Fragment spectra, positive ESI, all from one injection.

{"spectrum": 1, "parent_mz": 605.5496, "precursor_charge": "1+", "peaks": [[93.0696, 10, "C7H9+"], [95.0853, 77, "C7H11+"], [97.1008, 40, "C7H13+"], [109.1010, 56, "C8H13+"], [111.1168, 25, "C8H15+"], [121.1012, 33, "C9H13+"], [123.1165, 26, "C9H15+"], [135.1168, 36, "C10H15+"], [137.1323, 12, "C10H17+"], [149.1326, 14, "C11H17+"], [247.2411, 13, "C18H31+"], [265.2525, 26, "C18H33O+"], [267.2669, 13], [605.5507, 100, "precursor"]]}
ID: The ion is C39H73O4+. Likely class: Glycerolipids. Eluted at 8.1 min.

{"spectrum": 2, "parent_mz": 282.2782, "precursor_charge": "1+", "peaks": [[95.0853, 15, "C7H11+"], [97.1009, 25, "C7H13+"], [100.0755, 10, "C5H10NO+"], [109.1011, 12, "C8H13+"], [111.1167, 17, "C8H15+"], [114.0913, 17, "C6H12NO+"], [121.1012, 14, "C9H13+"], [128.1070, 15, "C7H14NO+"], [135.1169, 21, "C10H15+"], [149.1325, 18, "C11H17+"], [163.1483, 12], [247.2421, 48, "C18H31+"], [265.2527, 37, "C18H33O+"], [282.2791, 100, "precursor"]]}
ID: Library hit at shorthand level: FA 18:1 amide | C18H35NO | [M+H]+. Double-bond position and branching are not determined. Class: fatty acid amide. Eluted at 7.6 min.

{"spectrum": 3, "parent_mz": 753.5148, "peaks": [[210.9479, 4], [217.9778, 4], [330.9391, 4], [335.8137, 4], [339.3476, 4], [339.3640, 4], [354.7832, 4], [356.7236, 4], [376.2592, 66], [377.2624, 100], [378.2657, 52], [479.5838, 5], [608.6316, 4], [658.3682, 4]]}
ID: Unknown. Eluted at 8.1 min.

{"spectrum": 4, "parent_mz": 414.2347, "precursor_charge": "1+", "peaks": [[100.1116, 1, "C6H14N+"], [216.9882, 1], [313.1207, 1], [356.1574, 1, "C17H23N3NaO4+"], [357.1656, 1], [396.2256, 11, "C21H31N3NaO3+"], [397.2310, 2], [414.2363, 100, "precursor"]]}
ID: Ion C21H33N3NaO4+, likely [M+Na]+ of C21H33N3O4; structure open. Likely class: Benzene and substituted derivatives. Another ion of the same compound would help confirm this. Eluted at 10.9 min.

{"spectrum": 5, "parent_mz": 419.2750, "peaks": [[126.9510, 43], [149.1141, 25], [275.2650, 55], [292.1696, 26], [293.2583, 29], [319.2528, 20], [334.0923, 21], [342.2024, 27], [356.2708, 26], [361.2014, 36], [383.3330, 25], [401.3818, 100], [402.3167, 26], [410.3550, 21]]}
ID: Unassigned. Eluted at 4.9 min.

{"spectrum": 6, "parent_mz": 605.5488, "precursor_charge": "1+", "peaks": [[93.0696, 16, "C7H9+"], [95.0854, 100, "C7H11+"], [97.1011, 39, "C7H13+"], [107.0856, 17, "C8H11+"], [109.1012, 62, "C8H13+"], [111.1168, 23, "C8H15+"], [121.1011, 39, "C9H13+"], [123.1167, 26, "C9H15+"], [135.1168, 37, "C10H15+"], [149.1325, 19, "C11H17+"], [261.1620, 14], [262.1650, 18], [265.2526, 17, "C18H33O+"], [605.5502, 29, "precursor"]]}
ID: Ion C39H73O4+, likely [M+H-H2O]+ of C39H74O5; structure open. Likely class: Glycerolipids. Eluted at 12.4 min.

{"spectrum": 7, "parent_mz": 605.5491, "precursor_charge": "1+", "peaks": [[95.0853, 30, "C7H11+"], [97.1010, 21, "C7H13+"], [107.0860, 5, "C8H11+"], [109.1010, 21, "C8H13+"], [111.1166, 10, "C8H15+"], [121.1008, 10, "C9H13+"], [123.1166, 16, "C9H15+"], [135.1167, 10, "C10H15+"], [149.1327, 6, "C11H17+"], [151.1488, 4, "C11H19+"], [247.2403, 6], [265.2520, 15, "C18H33O+"], [267.2698, 8], [605.5502, 100, "precursor"]]}
ID: The ion is C39H73O4+. Likely class: Glycerolipids. Eluted at 5.2 min.

{"spectrum": 8, "parent_mz": 283.1742, "precursor_charge": "1+", "peaks": [[133.0860, 100, "C6H13O3+"], [136.0618, 3], [151.0966, 2], [177.1122, 20, "C8H17O4+"], [195.1227, 5, "C8H19O5+"], [239.1490, 5, "C10H23O6+"], [247.2425, 2], [248.2458, 3], [266.2559, 3], [283.1749, 15, "precursor"]]}
ID: Hexaethylene glycol, OCCOCCOCCOCCOCCOCCO; C12H26O7, [M+H]+. No standard was run. Likely class: Organooxygen compounds. Eluted at 3.1 min.
Ranked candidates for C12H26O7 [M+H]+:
0.96 Hexaethylene glycol, OCCOCCOCCOCCOCCOCCO
0.04 not listed

{"spectrum": 9, "parent_mz": 276.2315, "precursor_charge": "1+", "peaks": [[107.0855, 6, "C8H11+"], [121.1013, 13, "C9H13+"], [133.1014, 9, "C10H13+"], [135.1170, 24, "C10H15+"], [147.1171, 18, "C11H15+"], [149.1328, 23, "C11H17+"], [159.1172, 7, "C12H15+"], [161.1328, 24, "C12H17+"], [163.1484, 10, "C12H19+"], [175.1484, 17, "C13H19+"], [231.2112, 9, "C17H27+"], [241.1955, 26, "C18H25+"], [259.2061, 75, "C18H27O+"], [276.2324, 100, "precursor"]]}
ID: The ion is C18H30NO+. Eluted at 9.5 min.

{"spectrum": 10, "parent_mz": 335.1051, "precursor_charge": "1+", "peaks": [[91.0539, 2, "C7H7+"], [114.0371, 1, "C5H8NS+"], [128.0529, 1, "C6H10NS+"], [160.0429, 16, "C6H10NO2S+"], [174.0586, 1, "C7H12NO2S+"], [176.0707, 10, "C10H10NO2+"], [189.0694, 3], [203.0818, 1, "C11H11N2O2+"], [217.0644, 17, "C8H13N2O3S+"], [220.0429, 4, "C11H10NO2S+"], [289.1006, 4, "C15H17N2O2S+"], [303.1418, 3], [317.0956, 3, "C16H17N2O3S+"], [335.1063, 100, "precursor"]]}
ID: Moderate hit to Penicillin G, CC1(C)SC2C(N=C(O)Cc3ccccc3)C(=O)N2C1C(=O)O; C16H18N2O4S as [M+H]+. The formula is firmer than the structure. Belongs to Organic acids and derivatives > Carboxylic acids and derivatives. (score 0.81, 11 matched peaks). Eluted at 3.8 min.

{"spectrum": 11, "parent_mz": 282.2785, "precursor_charge": "1+", "peaks": [[95.0853, 8, "C7H11+"], [97.1009, 12, "C7H13+"], [109.1011, 7, "C8H13+"], [111.1167, 9, "C8H15+"], [114.0913, 10, "C6H12NO+"], [121.1011, 7, "C9H13+"], [128.1071, 8, "C7H14NO+"], [135.1168, 11, "C10H15+"], [142.1228, 6, "C8H16NO+"], [149.1326, 11, "C11H17+"], [163.1482, 7], [247.2421, 35, "C18H31+"], [265.2527, 31, "C18H33O+"], [282.2791, 100, "precursor"]]}
ID: FA 18:1 amide, C18H35NO, [M+H]+ (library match). Compound class: fatty acid amide. Eluted at 4.4 min.

{"spectrum": 12, "parent_mz": 228.1953, "precursor_charge": "1+", "peaks": [[95.0853, 53, "C7H11+"], [97.1010, 18, "C7H13+"], [109.1010, 55, "C8H13+"], [119.0854, 11, "C9H11+"], [133.1010, 17, "C10H13+"], [137.0963, 10], [147.1169, 13, "C11H15+"], [151.1483, 15, "C11H19+"], [175.1481, 100, "C13H19+"], [181.9730, 31], [193.1588, 57, "C13H21O+"], [210.1853, 78, "C13H24NO+"], [211.1694, 30, "C13H23O2+"], [228.1957, 70, "precursor"]]}
ID: The ion is C13H26NO2+. Likely class: Fatty Acyls. Eluted at 7.0 min.

{"spectrum": 13, "parent_mz": 282.2782, "precursor_charge": "1+", "peaks": [[95.0853, 16, "C7H11+"], [97.1009, 23, "C7H13+"], [100.0755, 11, "C5H10NO+"], [109.1010, 12, "C8H13+"], [111.1167, 17, "C8H15+"], [114.0913, 18, "C6H12NO+"], [121.1011, 13, "C9H13+"], [128.1070, 13, "C7H14NO+"], [135.1168, 20, "C10H15+"], [149.1326, 16, "C11H17+"], [163.1482, 11], [247.2420, 43, "C18H31+"], [265.2527, 35, "C18H33O+"], [282.2790, 100, "precursor"]]}
ID: C18H35NO, seen as [M+H]+: FA 18:1 amide. Double-bond position and branching are not determined. (fatty acid amide). Eluted at 5.5 min.

{"spectrum": 14, "parent_mz": 605.5486, "precursor_charge": "1+", "peaks": [[93.0696, 6, "C7H9+"], [95.0853, 53, "C7H11+"], [97.1010, 26, "C7H13+"], [109.1011, 33, "C8H13+"], [111.1166, 16, "C8H15+"], [121.1011, 20, "C9H13+"], [123.1168, 19, "C9H15+"], [135.1168, 24, "C10H15+"], [137.1324, 6, "C10H17+"], [149.1326, 10, "C11H17+"], [247.2424, 10, "C18H31+"], [265.2524, 24, "C18H33O+"], [267.2688, 9, "C18H35O+"], [605.5504, 100, "precursor"]]}
ID: The ion is C39H73O4+. Likely class: Glycerolipids. Eluted at 6.3 min.

{"spectrum": 15, "parent_mz": 270.2421, "precursor_charge": "1+", "peaks": [[95.0853, 37, "C7H11+"], [97.1010, 18, "C7H13+"], [109.1011, 40, "C8H13+"], [111.1167, 20, "C8H15+"], [123.1168, 32, "C9H15+"], [127.1117, 36, "C8H15O+"], [137.1325, 19, "C10H17+"], [141.1275, 23, "C9H17O+"], [207.2109, 43, "C15H27+"], [217.1953, 75, "C16H25+"], [225.2213, 22, "C15H29O+"], [235.2057, 68, "C16H27O+"], [253.2162, 75, "C16H29O2+"], [270.2429, 100, "precursor"]]}
ID: The ion is C16H32NO2+. Eluted at 11.7 min.

{"spectrum": 16, "parent_mz": 282.2786, "precursor_charge": "1+", "peaks": [[95.0854, 15, "C7H11+"], [97.1010, 26, "C7H13+"], [100.0756, 11, "C5H10NO+"], [109.1011, 14, "C8H13+"], [111.1168, 17, "C8H15+"], [114.0914, 18, "C6H12NO+"], [121.1012, 14, "C9H13+"], [128.1071, 14, "C7H14NO+"], [135.1169, 22, "C10H15+"], [149.1326, 18, "C11H17+"], [163.1483, 12], [247.2423, 47, "C18H31+"], [265.2528, 39, "C18H33O+"], [282.2794, 100, "precursor"]]}
ID: Lipid FA 18:1 amide (C18H35NO, [M+H]+), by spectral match. (fatty acid amide). Eluted at 10.7 min.

{"spectrum": 17, "parent_mz": 228.1953, "precursor_charge": "1+", "peaks": [[95.0853, 51, "C7H11+"], [97.1008, 22, "C7H13+"], [109.1010, 55, "C8H13+"], [119.0853, 12, "C9H11+"], [133.1010, 17, "C10H13+"], [137.0961, 11], [147.1169, 10, "C11H15+"], [149.1327, 9, "C11H17+"], [151.1481, 16, "C11H19+"], [175.1481, 100, "C13H19+"], [193.1587, 60, "C13H21O+"], [210.1853, 78, "C13H24NO+"], [211.1694, 43, "C13H23O2+"], [228.1958, 86, "precursor"]]}
ID: The ion is C13H26NO2+. Likely class: Fatty Acyls. Eluted at 6.1 min.

{"spectrum": 18, "parent_mz": 605.5493, "precursor_charge": "1+", "peaks": [[93.0695, 21, "C7H9+"], [95.0853, 100, "C7H11+"], [97.1011, 43, "C7H13+"], [107.0854, 16, "C8H11+"], [109.1010, 70, "C8H13+"], [111.1164, 25, "C8H15+"], [121.1012, 40, "C9H13+"], [123.1165, 29, "C9H15+"], [135.1168, 43, "C10H15+"], [137.1323, 6, "C10H17+"], [149.1329, 14, "C11H17+"], [247.2410, 13], [265.2519, 17, "C18H33O+"], [605.5495, 34, "precursor"]]}
ID: Ion C39H73O4+, likely [M+H-H2O]+ of C39H74O5; structure open. Likely class: Glycerolipids. Eluted at 10.3 min.

{"spectrum": 19, "parent_mz": 259.2048, "precursor_charge": "1+", "peaks": [[95.0852, 4, "C7H11+"], [119.0854, 5, "C9H11+"], [133.1011, 7, "C10H13+"], [135.0805, 4, "C9H11O+"], [145.1009, 5, "C11H13+"], [147.1167, 12, "C11H15+"], [149.0597, 6], [159.1167, 6, "C12H15+"], [161.1325, 10, "C12H17+"], [173.1323, 4, "C13H17+"], [175.1482, 7, "C13H19+"], [185.1317, 4, "C14H17+"], [241.1949, 15, "C18H25+"], [259.2054, 100, "precursor"]]}
ID: The ion is C18H27O+. Eluted at 9.7 min.

{"spectrum": 20, "parent_mz": 282.2785, "precursor_charge": "1+", "peaks": [[95.0853, 24, "C7H11+"], [97.1009, 41, "C7H13+"], [100.0755, 18, "C5H10NO+"], [109.1010, 21, "C8H13+"], [111.1167, 26, "C8H15+"], [114.0913, 27, "C6H12NO+"], [121.1012, 22, "C9H13+"], [128.1069, 20, "C7H14NO+"], [135.1168, 32, "C10H15+"], [149.1325, 27, "C11H17+"], [163.1482, 18], [247.2421, 59, "C18H31+"], [265.2527, 41, "C18H33O+"], [282.2791, 100, "precursor"]]}
ID: Lipid FA 18:1 amide (C18H35NO, [M+H]+), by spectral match. Belongs to fatty acid amide. Eluted at 6.6 min.

{"spectrum": 21, "parent_mz": 249.1843, "precursor_charge": "1+", "peaks": [[109.1010, 7, "C8H13+"], [135.0805, 16, "C9H11O+"], [147.0806, 5, "C10H11O+"], [149.0963, 11, "C10H13O+"], [151.0755, 19, "C9H11O2+"], [161.0961, 7, "C11H13O+"], [165.0911, 6, "C10H13O2+"], [175.1119, 13, "C12H15O+"], [177.1275, 5, "C12H17O+"], [179.1067, 34, "C11H15O2+"], [189.1275, 4, "C13H17O+"], [217.1423, 4], [231.1745, 15, "C16H23O+"], [249.1848, 100, "precursor"]]}
ID: Ion C16H25O2+, likely [M+H]+ of C16H24O2; structure open. Eluted at 10.0 min.

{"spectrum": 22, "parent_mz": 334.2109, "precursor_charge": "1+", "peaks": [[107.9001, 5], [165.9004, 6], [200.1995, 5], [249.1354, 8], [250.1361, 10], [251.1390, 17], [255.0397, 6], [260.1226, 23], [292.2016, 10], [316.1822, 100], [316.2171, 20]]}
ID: Unassigned. Eluted at 6.2 min.

{"spectrum": 23, "parent_mz": 288.2164, "precursor_charge": "1+", "peaks": [[96.9096, 1], [106.0860, 25, "C4H12NO2+"], [127.1117, 4, "C8H15O+"], [144.1015, 3, "C7H14NO2+"], [144.8641, 1], [167.9934, 1], [227.2003, 10, "C14H27O2+"], [229.1434, 27, "C12H21O4+"], [270.2446, 1], [271.1700, 1], [288.2168, 100, "precursor"]]}
ID: The ion is C15H30NO4+. Eluted at 4.7 min.

{"spectrum": 24, "parent_mz": 605.5489, "precursor_charge": "1+", "peaks": [[95.0853, 76, "C7H11+"], [97.1010, 40, "C7H13+"], [107.0850, 11, "C8H11+"], [109.1010, 45, "C8H13+"], [111.1167, 20, "C8H15+"], [121.1013, 28, "C9H13+"], [123.1169, 23, "C9H15+"], [135.1169, 36, "C10H15+"], [137.1324, 12, "C10H17+"], [149.1327, 15, "C11H17+"], [163.1485, 8, "C12H19+"], [247.2431, 12, "C18H31+"], [265.2528, 28, "C18H33O+"], [605.5500, 100, "precursor"]]}
ID: The ion is C39H73O4+. Likely class: Glycerolipids. Eluted at 9.3 min.

{"spectrum": 25, "parent_mz": 233.1167, "precursor_charge": "1+", "peaks": [[111.0439, 4], [135.0806, 5, "C9H11O+"], [149.0597, 17, "C9H9O2+"], [159.0806, 17, "C11H11O+"], [173.0959, 7, "C12H13O+"], [177.0911, 4], [187.0753, 9, "C12H11O2+"], [187.1118, 31, "C13H15O+"], [191.1069, 4], [205.0862, 5, "C12H13O3+"], [205.1223, 12, "C13H17O2+"], [215.1068, 100, "C14H15O2+"], [215.1445, 5], [233.1175, 100, "precursor"]]}
ID: The ion is C14H17O3+. Eluted at 6.9 min.

{"spectrum": 26, "parent_mz": 282.2784, "precursor_charge": "1+", "peaks": [[95.0853, 17, "C7H11+"], [97.1010, 25, "C7H13+"], [100.0755, 10, "C5H10NO+"], [109.1010, 15, "C8H13+"], [111.1167, 16, "C8H15+"], [114.0912, 18, "C6H12NO+"], [121.1011, 15, "C9H13+"], [128.1070, 14, "C7H14NO+"], [135.1168, 22, "C10H15+"], [149.1326, 18, "C11H17+"], [163.1481, 11], [247.2421, 43, "C18H31+"], [265.2527, 34, "C18H33O+"], [282.2791, 100, "precursor"]]}
ID: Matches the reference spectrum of FA 18:1 amide: C18H35NO, ion [M+H]+. Belongs to fatty acid amide. Eluted at 9.6 min.

{"spectrum": 27, "parent_mz": 254.2473, "precursor_charge": "1+", "peaks": [[95.0853, 7, "C7H11+"], [97.1010, 11, "C7H13+"], [109.1011, 8, "C8H13+"], [111.1165, 6, "C8H15+"], [114.0915, 12, "C6H12NO+"], [121.1014, 7, "C9H13+"], [123.1169, 8, "C9H15+"], [128.1071, 11, "C7H14NO+"], [135.1168, 14, "C10H15+"], [149.1328, 12], [163.1483, 9], [219.2109, 41, "C16H27+"], [237.2216, 29, "C16H29O+"], [254.2480, 100, "precursor"]]}
ID: Ion C16H32NO+, likely [M+H]+ of C16H31NO; structure open. Likely class: Fatty Acyls. Eluted at 11.9 min.

{"spectrum": 28, "parent_mz": 279.1584, "precursor_charge": "1+", "peaks": [[95.0850, 17, "C7H11+"], [148.8260, 14], [149.0232, 100, "C8H5O3+"], [156.1927, 16], [165.0069, 14], [173.1229, 16], [248.9750, 41]]}
ID: Ion C16H23O4+, likely [M+H]+ of C16H22O4; structure open. Likely class: Benzene and substituted derivatives. Eluted at 3.6 min.
Ranked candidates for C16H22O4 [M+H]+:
0.30 Dibutyl phthalate, CCCCOC(=O)c1ccccc1C(=O)OCCCC
0.04 Diisobutyl phthalate, CC(C)COC(=O)c1ccccc1C(=O)OCC(C)C
0.03 Octyl hydrogen phthalate, CCCCCCCCOC(=O)c1ccccc1C(=O)O
0.63 not listed

{"spectrum": 29, "parent_mz": 282.2782, "precursor_charge": "1+", "peaks": [[95.0853, 16, "C7H11+"], [97.1010, 23, "C7H13+"], [100.0754, 10, "C5H10NO+"], [109.1011, 11, "C8H13+"], [111.1168, 16, "C8H15+"], [114.0913, 17, "C6H12NO+"], [121.1012, 12, "C9H13+"], [128.1070, 13, "C7H14NO+"], [135.1168, 19, "C10H15+"], [149.1326, 17, "C11H17+"], [163.1483, 13], [247.2422, 46, "C18H31+"], [265.2527, 33, "C18H33O+"], [282.2792, 100, "precursor"]]}
ID: [M+H]+ of FA 18:1 amide, C18H35NO; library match, given at the level the spectrum supports. The chain is known only by its carbons and double bonds. Class: fatty acid amide. Eluted at 8.7 min.

{"spectrum": 30, "parent_mz": 270.2424, "precursor_charge": "1+", "peaks": [[95.0853, 10, "C7H11+"], [97.1010, 12, "C7H13+"], [99.0803, 9, "C6H11O+"], [109.1011, 8, "C8H13+"], [111.1168, 10, "C8H15+"], [113.0961, 11, "C7H13O+"], [123.1168, 8, "C9H15+"], [207.2109, 9, "C15H27+"], [217.1952, 28, "C16H25+"], [225.2212, 20, "C15H29O+"], [235.2057, 18, "C16H27O+"], [242.2477, 9, "C15H32NO+"], [253.2162, 37, "C16H29O2+"], [270.2428, 100, "precursor"]]}
ID: The ion is C16H32NO2+. Eluted at 10.8 min.

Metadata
Source: Homo sapiens
Mass spectrometer: LTQ Orbitrap Velos
Study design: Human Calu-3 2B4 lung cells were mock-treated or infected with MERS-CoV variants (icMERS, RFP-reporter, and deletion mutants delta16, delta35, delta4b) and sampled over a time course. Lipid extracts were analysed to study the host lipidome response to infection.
This injection: time: 3 hours; method: lipidomics, positive mode; treatment: icMERS-CoV infection; material: Calu-3 2B4 cells
Study: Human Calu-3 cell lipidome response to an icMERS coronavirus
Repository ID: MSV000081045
